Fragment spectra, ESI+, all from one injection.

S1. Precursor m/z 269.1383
57.069	5	C4H9+
127.075	5	C7H11O2+
135.116	2
139.075	2
149.059	5	C9H9O2+
151.038	5	C8H7O3+
167.070	23	C9H11O3+
185.080	5	C9H13O4+ (C5H8O lost)
197.080	9	C10H13O4+ (C4H8O lost)
205.122	7	C13H17O2+ (CH2O2 + H2O lost)
207.137	5	C13H19O2+ (CH2O3 lost)
223.132	29	C13H19O3+ (CH2O2 lost)
233.116	7	C14H17O3+ (2 H2O lost)
251.127	82	C14H19O4+ (H2O lost)
252.130	3
269.137	100	C14H21O5+ (precursor)
Annotation?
The ion is C14H21O5+. Observed at 345 s.

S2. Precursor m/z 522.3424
110.096	16	C7H12N+
430.330	3
448.341	16	C27H46NO4+ (C2H2O3 lost)
449.344	3
486.320	13	C29H44NO5+ (2 H2O lost)
487.322	2
504.330	71	C29H46NO6+ (H2O lost)
505.334	12
522.341	100	C29H48NO7+ (precursor)
Identity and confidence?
Best ion formula, uncertain: C29H48NO7+. Observed at 345 s.

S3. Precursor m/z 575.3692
166.122	5	C10H16NO+
478.225	3
539.346	15	C32H47N2O5+ (2 H2O lost)
540.357	2
557.357	67	C32H49N2O6+ (H2O lost)
558.362	6
575.368	100	C32H51N2O7+ (precursor)
Which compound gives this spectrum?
Best ion formula, uncertain: C32H51N2O7+. Observed at 346 s.

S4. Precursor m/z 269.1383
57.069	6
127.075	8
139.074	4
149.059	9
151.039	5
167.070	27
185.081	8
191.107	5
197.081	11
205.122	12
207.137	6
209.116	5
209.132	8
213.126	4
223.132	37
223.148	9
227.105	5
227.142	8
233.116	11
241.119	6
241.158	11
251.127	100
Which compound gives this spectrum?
No annotation. Observed at 346 s.

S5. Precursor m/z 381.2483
59.049	27	C3H7O+
103.075	15	C5H11O2+
117.091	6	C6H13O2+
131.070	100	C6H11O3+
345.164	3
363.184	3
What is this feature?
C18H37O8+; most likely C18H36O8 as [M+H]+. No structure assigned. Observed at 352 s.
Structure candidates for C18H36O8 [M+H]+, most likely first: CC(O)COC(C)COC(C)COC(C)COC(C)COC(C)C(=O)O (in silico) (18%) | CC(O)COC(C)COC(C)COC(C)C(=O)OC(C)COC(C)CO (5%) | CC(O)COC(C)COC(C)COC(C)COC(C)COCCC(=O)O (3%) | other (74%)

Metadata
Source given for the study: environmental samples
Mass spectrometer: LTQ Orbitrap Elite
Sample metadata: material: seawater or river water; latitude and longitude as deposited: 32.87 N, 117.26 W; setting: surf zone; method: LC-MS/MS positive mode, LTQ Orbitrap Elite; extract: PPL solid-phase extraction
Dataset: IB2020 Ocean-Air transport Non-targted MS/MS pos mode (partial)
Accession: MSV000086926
